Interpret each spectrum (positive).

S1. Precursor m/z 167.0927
56.050 2
59.061 4
70.065 2
83.060 5 C4H7N2+ (C3H4N2O lost)
85.076 3
97.076 2
109.076 7 C6H9N2+ (CH2N2O lost)
111.092 3
122.071 2
124.087 19 C6H10N3+ (HNCO lost)
125.082 100 C5H9N4+ (C2H2O lost)
126.066 3
126.086 3
126.102 5
150.102 9
167.092 15 C7H11N4O+ precursor
What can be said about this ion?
Ion C7H11N4O+, likely [M+H]+ of C7H10N4O; structure open. Likely class: Organonitrogen compounds. Estimated probability 0.95. Eluted at 10.5 min.
Candidates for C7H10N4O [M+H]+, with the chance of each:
- CC(=O)Nc1nc(C)nc(C)n1 (in silico): 0.06
- CC(=O)Nc1nnc(C)c(C)n1 (in silico): 0.05
- N-[6-(methylamino)pyrimidin-4-yl]acetamide, CNc1cc(NC(C)=O)ncn1: 0.04
- none of these: 0.85

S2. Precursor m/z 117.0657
56.050 10 C3H6N+ (CH3NO2 lost)
58.029 13 C2H4NO+ (C2H5NO lost)
58.065 42 C3H8N+ (CHNO2 lost)
59.061 28 C2H7N2+ (C2H2O2 lost)
59.073 14
60.045 24 C2H6NO+ (C2H3NO lost)
70.065 35
71.060 19 C3H7N2+ (CH2O2 lost)
72.044 21 C3H6NO+ (CH3NO lost)
72.081 55
73.076 11 C3H9N2+ (CO2 lost)
74.060 7 C3H8NO+ (HNCO lost)
75.055 100 C2H7N2O+ (C2H2O lost)
76.039 17 C2H6NO2+ (C2H3N lost)
85.040 31 C3H5N2O+ (CH4O lost)
86.097 7
98.096 8
99.092 8
100.039 25 C4H6NO2+ (NH3 lost)
100.076 16
100.112 12
117.065 23 C4H9N2O2+ precursor
Annotation?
Ion C4H9N2O2+, likely [M+H]+ of C4H8N2O2; structure open. Estimated probability 0.91. Eluted at 11.2 min.
Candidates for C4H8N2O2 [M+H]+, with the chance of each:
- CC(=O)NNC(C)=O: 0.11
- N-Acetylglycinamide, CC(=O)NCC(N)=O: 0.04
- none of these: 0.85

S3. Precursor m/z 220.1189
56.050 9 C3H6N+
59.061 11 C2H7N2+
95.060 11 C5H7N2+
97.076 13 C5H9N2+
98.071 10 C4H8N3+
109.076 14 C6H9N2+
110.071 23 C5H8N3+
111.092 16 C6H11N2+
112.087 24 C5H10N3+
124.087 11 C6H10N3+ (C4H4N2O lost)
136.087 27 C7H10N3+ (C3H4N2O lost)
137.082 68 C6H9N4+ (C4H5NO lost)
138.102 16 C7H12N3+ (C3H2N2O lost)
151.098 14 C7H11N4+ (C3H3NO lost)
161.082 19 C8H9N4+ (C2H5NO lost)
162.102 14 C9H12N3+ (CH2N2O lost)
177.113 23
178.108 45 C8H12N5+ (C2H2O lost)
179.093 100 C8H11N4O+ (C2H3N lost)
179.128 15
203.128 14
220.120 30 C10H14N5O+ precursor
Identity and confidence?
Tentative composition C10H14N5O+. Estimated probability 0.69. Eluted at 10.8 min.

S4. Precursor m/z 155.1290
69.045 34 C3H5N2+ (C4H10N2 lost)
70.065 22 C4H8N+ (C3H7N3 lost)
72.044 11
72.081 27 C4H10N+ (C3H5N3 lost)
83.060 26 C4H7N2+ (C3H8N2 lost)
85.076 13 C4H9N2+ (C3H6N2 lost)
95.060 13 C5H7N2+ (C2H8N2 lost)
97.076 31 C5H9N2+ (C2H6N2 lost)
98.047 34
98.096 13 C6H12N+ (CH3N3 lost)
109.076 15 C6H9N2+ (CH6N2 lost)
110.071 100 C5H8N3+ (C2H7N lost)
111.092 38 C6H11N2+ (CH4N2 lost)
112.087 40 C5H10N3+ (C2H5N lost)
113.071 20
113.107 15 C6H13N2+ (CH2N2 lost)
114.016 22
114.091 80
114.102 52 C5H12N3+ (C2H3N lost)
138.102 36 C7H12N3+ (NH3 lost)
139.074 30
155.129 96 C7H15N4+ precursor
Identity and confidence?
Composition C7H15N4+; not identified further. Estimated probability 0.99. Eluted at 10.4 min.

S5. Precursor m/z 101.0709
56.050 10 C3H6N+ (CH3NO lost)
58.029 4
58.065 8 C3H8N+ (HNCO lost)
59.061 100 C2H7N2+ (C2H2O lost)
60.045 9 C2H6NO+ (C2H3N lost)
72.081 2
84.081 6
101.071 11 C4H9N2O+ precursor
Best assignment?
Ion C4H9N2O+, likely [M+H]+ of C4H8N2O; structure open. Estimated probability 0.81. Eluted at 10.5 min.

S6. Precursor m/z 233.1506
56.050 26 C3H6N+
83.060 18 C4H7N2+
97.076 21 C5H9N2+
109.076 21 C6H9N2+
110.071 41 C5H8N3+
111.091 18 C6H11N2+
112.087 32 C5H10N3+
122.071 26 C6H8N3+
124.087 40 C6H10N3+
136.087 31 C7H10N3+ (C4H7N3 lost)
148.087 18 C8H10N3+ (C3H7N3 lost)
149.082 32 C7H9N4+ (C4H8N2 lost)
150.102 38 C8H12N3+ (C3H5N3 lost)
151.098 53 C7H11N4+ (C4H6N2 lost)
163.098 19 C8H11N4+ (C3H6N2 lost)
174.127 18
175.098 34 C9H11N4+ (C2H6N2 lost)
190.108 34 C9H12N5+ (C2H5N lost)
191.129 33 C10H15N4+ (CH2N2 lost)
192.124 49 C9H14N5+ (C2H3N lost)
216.124 29 C11H14N5+ (NH3 lost)
233.152 100 C11H17N6+ precursor
What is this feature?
Composition C11H17N6+; not identified further. This ion alone may not settle the call. Estimated probability 0.94. Eluted at 10.8 min.

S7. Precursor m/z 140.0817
56.050 5 C3H6N+ (C3H4N2O lost)
57.045 4
58.029 20 C2H4NO+ (C4H6N2 lost)
58.065 5 C3H8N+ (C3H2N2O lost)
59.061 3
70.065 3
71.060 3
81.045 4
82.065 6 C5H8N+ (CH2N2O lost)
95.060 7 C5H7N2+ (CH3NO lost)
96.081 3
97.076 9 C5H9N2+ (HNCO lost)
98.071 100 C4H8N3+ (C2H2O lost)
98.096 3
99.055 30 C4H7N2O+ (C2H3N lost)
99.092 7
111.092 3
112.087 3
116.972 6
122.071 62 C6H8N3+ (H2O lost)
123.091 10
140.082 96 C6H10N3O+ precursor
Identity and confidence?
Ion C6H10N3O+, likely [M+H]+ of C6H9N3O; structure open. Estimated probability 0.85. Eluted at 11.1 min.

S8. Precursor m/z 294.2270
57.070 17 C4H9+
59.049 100 C3H7O+
69.070 3
73.028 3
81.070 5 C6H9+
87.044 25 C4H7O2+
95.085 9 C7H11+
101.060 16 C5H9O2+
109.101 4 C8H13+
115.112 24 C7H15O+
115.964 5
117.091 5 C6H13O2+
121.101 4
126.102 4
133.975 4
161.096 4
171.138 3
173.153 12 C10H21O2+
209.117 5
247.968 4
248.163 5
253.121 9
What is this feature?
Ion C14H32NO5+, likely [M+NH4]+ of C14H28O5; structure open. Estimated probability 0.93. Eluted at 10.6 min.

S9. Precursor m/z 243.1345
81.070 5 C6H9+
83.085 4 C6H11+
95.060 3
95.086 5 C7H11+
107.967 4
120.056 5 C6H6N3+
134.071 5 C7H8N3+
161.082 57 C8H9N4+ (C4H6N2 lost)
163.097 4
163.148 5
175.098 5 C9H11N4+ (C3H4N2 lost)
178.959 4
179.093 22
180.174 4
201.114 6 C11H13N4+ (CH2N2 lost)
201.975 5
202.109 100 C10H12N5+ (C2H3N lost)
203.116 5
216.124 3
220.119 74
226.180 19
243.138 34
Best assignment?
Composition C12H15N6+; not identified further. This ion alone may not settle the call. Estimated probability 0.96. Eluted at 10.9 min.

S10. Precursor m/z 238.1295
59.049 26 C3H7O+
59.061 30 C2H7N2+
70.065 23 C4H8N+
73.028 24 C3H5O2+
85.076 14 C4H9N2+
87.044 33 C4H7O2+
89.060 100
95.049 22 C6H7O+
95.086 22 C7H11+
97.076 24 C5H9N2+
110.071 13 C5H8N3+
111.092 43 C6H11N2+
112.087 33 C5H10N3+
124.087 24 C6H10N3+
133.086 47
135.116 23
138.103 23 C7H12N3+
151.098 34 C7H11N4+ (C3H5NO2 lost)
153.114 22 C7H13N4+ (C3H3NO2 lost)
163.076 20
192.124 28 C9H14N5+ (CH2O2 lost)
198.077 21
Identity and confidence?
Composition C10H16N5O2+; not identified further. This ion alone may not settle the call. Estimated probability 0.90. Eluted at 10.6 min.

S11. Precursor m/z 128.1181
58.065 4
59.061 9 C2H7N2+ (C4H7N lost)
60.045 4
70.065 25 C4H8N+ (C2H6N2 lost)
83.060 4 C4H7N2+ (C2H7N lost)
84.081 4
85.076 14 C4H9N2+ (C2H5N lost)
86.060 3
100.087 2
111.092 100 C6H11N2+ (NH3 lost)
112.095 4
128.118 24 C6H14N3+ precursor
Which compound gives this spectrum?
Composition C6H14N3+; not identified further. Estimated probability 1.00. Eluted at 10.4 min.
Candidates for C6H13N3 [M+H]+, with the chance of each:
- 2-(2-methyl-4,5-dihydroimidazol-1-yl)ethanamine, CC1=NCCN1CCN: 0.10
- none of these: 0.90

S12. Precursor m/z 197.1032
59.061 17 C2H7N2+
70.065 19 C4H8N+
85.076 22 C4H9N2+
91.054 77
95.085 19
97.076 20 C5H9N2+
109.076 14 C6H9N2+ (C2H4N2O2 lost)
110.071 73 C5H8N3+ (C3H5NO2 lost)
111.092 31 C6H11N2+ (C2H2N2O2 lost)
112.087 42 C5H10N3+ (C3H3NO2 lost)
113.082 32 C4H9N4+ (C4H4O2 lost)
124.087 23 C6H10N3+ (C2H3NO2 lost)
126.066 15 C5H8N3O+ (C3H5NO lost)
137.082 32 C6H9N4+ (C2H4O2 lost)
138.102 41 C7H12N3+ (CHNO2 lost)
151.039 28
151.098 100 C7H11N4+ (CH2O2 lost)
153.113 20 C7H13N4+ (CO2 lost)
155.093 72 C6H11N4O+ (C2H2O lost)
179.093 67 C8H11N4O+ (H2O lost)
179.129 29
197.103 54 C8H13N4O2+ precursor
Identity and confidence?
Composition C8H13N4O2+; not identified further. Estimated probability 0.97. Eluted at 10.8 min.

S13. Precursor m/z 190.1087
66.034 3
67.029 26 C3H3N2+
80.049 6 C5H6N+
81.045 5 C4H5N2+
95.060 3
107.060 24 C6H7N2+ (C3H5N3 lost)
108.056 12 C5H6N3+ (C4H6N2 lost)
109.076 4
110.071 4 C5H8N3+ (C4H4N2 lost)
122.071 10 C6H8N3+ (C3H4N2 lost)
124.087 5 C6H10N3+ (C3H2N2 lost)
136.087 3
147.066 4
148.087 38 C8H10N3+ (CH2N2 lost)
149.023 11
149.082 100 C7H9N4+ (C2H3N lost)
150.066 3
150.089 7
150.102 4
163.097 7 C8H11N4+ (HCN lost)
173.082 8 C9H9N4+ (NH3 lost)
190.109 43 C9H12N5+ precursor
Identity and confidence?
Composition C9H12N5+; not identified further. Estimated probability 0.99. Eluted at 10.4 min.

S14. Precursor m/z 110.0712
56.050 2 C3H6N+ (C2H2N2 lost)
67.029 1
68.050 8 C4H6N+ (CH2N2 lost)
69.045 16 C3H5N2+ (C2H3N lost)
70.065 10 C4H8N+ (CN2 lost)
81.045 1 C4H5N2+ (CH3N lost)
82.065 1
83.060 5 C4H7N2+ (HCN lost)
84.081 1
88.004 1
93.045 2 C5H5N2+ (NH3 lost)
94.065 2
96.068 1
97.009 1
110.071 100 C5H8N3+ precursor
What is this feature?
Composition C5H8N3+; not identified further. Estimated probability 1.00. Eluted at 10.4 min.

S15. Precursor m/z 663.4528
57.070 11
59.049 6
327.077 13 C18H16O4P+
383.140 36 C22H24O4P+
384.143 4
439.202 62 C26H32O4P+
440.206 10
495.265 100 C30H40O4P+
496.269 17
551.328 46 C34H48O4P+
552.331 9
607.390 33 C38H56O4P+ (C4H8 lost)
608.394 9
663.452 13 C42H64O4P+ precursor
Identity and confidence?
C42H63O4P, seen as [M+H]+. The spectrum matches Tris(2,4-di-tert-butylphenyl)phosphate, CC(C)(C)c1ccc(OP(=O)(Oc2ccc(C(C)(C)C)cc2C(C)(C)C)Oc2ccc(C(C)(C)C)cc2C(C)(C)C)c(C(C)(C)C)c1 (MSI level 2). Compound class: Organic phosphoric acids and derivatives. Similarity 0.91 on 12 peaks. Eluted at 11.2 min.

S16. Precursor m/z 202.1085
79.029 4
93.045 4 C5H5N2+
95.060 2
120.056 20 C6H6N3+ (C4H6N2 lost)
121.064 5
134.071 5 C7H8N3+ (C3H4N2 lost)
138.066 4
160.074 8
160.087 2
161.082 100 C8H9N4+ (C2H3N lost)
162.088 5
175.097 4
179.093 13
202.109 38 C10H12N5+ precursor
What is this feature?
Composition C10H12N5+; not identified further. Estimated probability 0.99. Eluted at 10.9 min.

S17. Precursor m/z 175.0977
66.034 5 C4H4N+
82.053 27
83.060 13 C4H7N2+ (C5H4N2 lost)
86.024 5
87.044 11
93.045 20 C5H5N2+ (C4H6N2 lost)
94.040 5 C4H4N3+ (C5H7N lost)
94.053 10
95.060 11 C5H7N2+ (C4H4N2 lost)
107.060 12 C6H7N2+ (C3H4N2 lost)
108.056 5 C5H6N3+ (C4H5N lost)
111.055 19
120.056 5 C6H6N3+ (C3H5N lost)
133.063 33 C7H7N3+•
134.071 96 C7H8N3+ (C2H3N lost)
135.067 26 C6H7N4+ (C3H4 lost)
135.079 97 C7H9N3+•
136.074 14 C6H8N4+•
148.087 18 C8H10N3+ (HCN lost)
149.082 7 C7H9N4+ (C2H2 lost)
161.082 5 C8H9N4+ (CH2 lost)
175.098 100 C9H11N4+ precursor
Annotation?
Composition C9H11N4+; not identified further. Estimated probability 0.99. Eluted at 10.5 min.

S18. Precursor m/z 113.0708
54.034 12 C3H4N+ (C2H5NO lost)
69.034 5 C4H5O+ (CH4N2 lost)
70.065 10 C4H8N+ (HNCO lost)
71.060 5 C3H7N2+ (C2H2O lost)
72.081 3
83.060 100 C4H7N2+ (CH2O lost)
84.064 4
95.060 5 C5H7N2+ (H2O lost)
96.081 9
97.076 4
113.071 9 C5H9N2O+ precursor
Identity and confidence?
Composition C5H9N2O+; not identified further. Estimated probability 1.00. Eluted at 11.1 min.

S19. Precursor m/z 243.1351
81.070 7 C6H9+
83.085 6 C6H11+
95.085 5 C7H11+
97.101 6
114.956 5
120.055 6 C6H6N3+
132.967 5
161.082 62 C8H9N4+ (C4H6N2 lost)
162.088 4
163.148 6
175.097 5 C9H11N4+ (C3H4N2 lost)
178.960 17
179.093 21
180.174 5
181.159 5
201.975 15
202.109 100 C10H12N5+ (C2H3N lost)
207.138 6
220.119 68
221.122 5
226.180 30
243.137 33 C12H15N6+ precursor
What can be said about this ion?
Composition C12H15N6+; not identified further. This ion alone may not settle the call. Estimated probability 0.97. Eluted at 10.5 min.

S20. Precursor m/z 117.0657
56.050 13 C3H6N+ (CH3NO2 lost)
57.045 9 C2H5N2+ (C2H4O2 lost)
58.029 14 C2H4NO+ (C2H5NO lost)
58.065 38 C3H8N+ (CHNO2 lost)
59.061 34 C2H7N2+ (C2H2O2 lost)
59.073 11
60.045 24 C2H6NO+ (C2H3NO lost)
70.065 25
71.060 18 C3H7N2+ (CH2O2 lost)
72.044 16 C3H6NO+ (CH3NO lost)
72.081 46
73.076 10 C3H9N2+ (CO2 lost)
74.060 7 C3H8NO+ (HNCO lost)
75.055 100 C2H7N2O+ (C2H2O lost)
76.039 18 C2H6NO2+ (C2H3N lost)
85.040 21 C3H5N2O+ (CH4O lost)
98.097 8
99.092 11
100.039 29 C4H6NO2+ (NH3 lost)
100.076 17
100.112 12
117.065 17 C4H9N2O2+ precursor
What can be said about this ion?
Ion C4H9N2O2+, likely [M+H]+ of C4H8N2O2; structure open. Estimated probability 0.94. Eluted at 10.5 min.

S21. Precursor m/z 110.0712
54.034 1
56.050 1 C3H6N+ (C2H2N2 lost)
68.050 7 C4H6N+ (CH2N2 lost)
69.045 15 C3H5N2+ (C2H3N lost)
70.065 9 C4H8N+ (CN2 lost)
71.073 1
81.045 2 C4H5N2+ (CH3N lost)
82.065 1
83.060 4 C4H7N2+ (HCN lost)
84.081 1
93.045 2 C5H5N2+ (NH3 lost)
94.065 2
96.068 1
110.071 100 C5H8N3+ precursor
Identity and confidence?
Composition C5H8N3+; not identified further. Estimated probability 1.00. Eluted at 11.1 min.

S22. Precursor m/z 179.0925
56.013 24 C2H2NO+
68.049 4 C4H6N+
83.060 6 C4H7N2+ (C4H4N2O lost)
95.060 19 C5H7N2+ (C3H4N2O lost)
96.056 10 C4H6N3+ (C4H5NO lost)
97.040 25 C4H5N2O+ (C4H6N2 lost)
97.076 11 C5H9N2+ (C3H2N2O lost)
110.071 11 C5H8N3+ (C3H3NO lost)
111.092 6 C6H11N2+ (C2N2O lost)
112.087 6 C5H10N3+ (C3HNO lost)
119.049 4
120.056 5 C6H6N3+ (C2H5NO lost)
121.076 5 C7H9N2+ (CH2N2O lost)
122.071 6 C6H8N3+ (C2H3NO lost)
136.087 14 C7H10N3+ (HNCO lost)
137.082 100 C6H9N4+ (C2H2O lost)
138.066 12 C6H8N3O+ (C2H3N lost)
138.102 22
139.098 5
161.082 7 C8H9N4+ (H2O lost)
162.102 9
179.093 44 C8H11N4O+ precursor
What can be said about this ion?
Composition C8H11N4O+; not identified further. Estimated probability 0.98. Eluted at 10.9 min.

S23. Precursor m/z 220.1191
59.061 12 C2H7N2+
70.065 10 C4H8N+
95.060 15 C5H7N2+
97.076 15 C5H9N2+
98.071 14 C4H8N3+
109.076 15 C6H9N2+
110.071 22 C5H8N3+
111.091 16 C6H11N2+
112.087 25 C5H10N3+
124.087 11 C6H10N3+ (C4H4N2O lost)
136.087 31 C7H10N3+ (C3H4N2O lost)
137.082 62 C6H9N4+ (C4H5NO lost)
138.102 18 C7H12N3+ (C3H2N2O lost)
151.097 14 C7H11N4+ (C3H3NO lost)
161.082 18 C8H9N4+ (C2H5NO lost)
162.102 17 C9H12N3+ (CH2N2O lost)
177.113 24
178.109 52 C8H12N5+ (C2H2O lost)
179.093 100 C8H11N4O+ (C2H3N lost)
179.128 18
203.128 13
220.119 34 C10H14N5O+ precursor
Best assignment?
Tentative composition C10H14N5O+. Estimated probability 0.69. Eluted at 10.4 min.

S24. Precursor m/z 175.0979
66.034 5 C4H4N+
82.052 30
83.060 12 C4H7N2+ (C5H4N2 lost)
86.024 4
87.044 5
93.045 20 C5H5N2+ (C4H6N2 lost)
94.040 5 C4H4N3+ (C5H7N lost)
94.053 9
95.060 12 C5H7N2+ (C4H4N2 lost)
97.076 4 C5H9N2+ (C4H2N2 lost)
107.060 12 C6H7N2+ (C3H4N2 lost)
108.056 5 C5H6N3+ (C4H5N lost)
111.055 14
133.063 22 C7H7N3+•
134.071 91 C7H8N3+ (C2H3N lost)
135.067 22 C6H7N4+ (C3H4 lost)
135.079 100 C7H9N3+•
136.074 11 C6H8N4+•
148.087 16 C8H10N3+ (HCN lost)
149.082 8 C7H9N4+ (C2H2 lost)
161.082 5 C8H9N4+ (CH2 lost)
175.098 95 C9H11N4+ precursor
What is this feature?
Composition C9H11N4+; not identified further. Estimated probability 0.99. Eluted at 10.8 min.

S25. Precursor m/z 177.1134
56.013 17
68.049 4 C4H6N+
83.060 4 C4H7N2+ (C5H6N2 lost)
95.060 16 C5H7N2+ (C4H6N2 lost)
96.056 9 C4H6N3+ (C5H7N lost)
97.040 22
97.076 8 C5H9N2+ (C4H4N2 lost)
98.048 4
110.071 9 C5H8N3+ (C4H5N lost)
111.091 5 C6H11N2+ (C3H2N2 lost)
112.087 4 C5H10N3+ (C4H3N lost)
120.056 5 C6H6N3+ (C3H7N lost)
121.076 4
122.071 4 C6H8N3+ (C3H5N lost)
136.087 11 C7H10N3+ (C2H3N lost)
137.082 100 C6H9N4+ (C3H4 lost)
138.066 10
138.102 15 C7H12N3+ (C2HN lost)
139.098 4
147.044 4
161.082 5 C8H9N4+ (CH4 lost)
162.102 6
What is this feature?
Composition C9H13N4+; not identified further. May be an in-source fragment. Estimated probability 0.93. Eluted at 10.4 min.

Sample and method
Source given for the study: built environment
Acquired on: Q Exactive
Extract: 50% ethanol
Surface location: elevator_DoorClose
Setting: office building
Method: C18 positive ESI Q Exactive Plus
Material: metal surface swab
Dataset: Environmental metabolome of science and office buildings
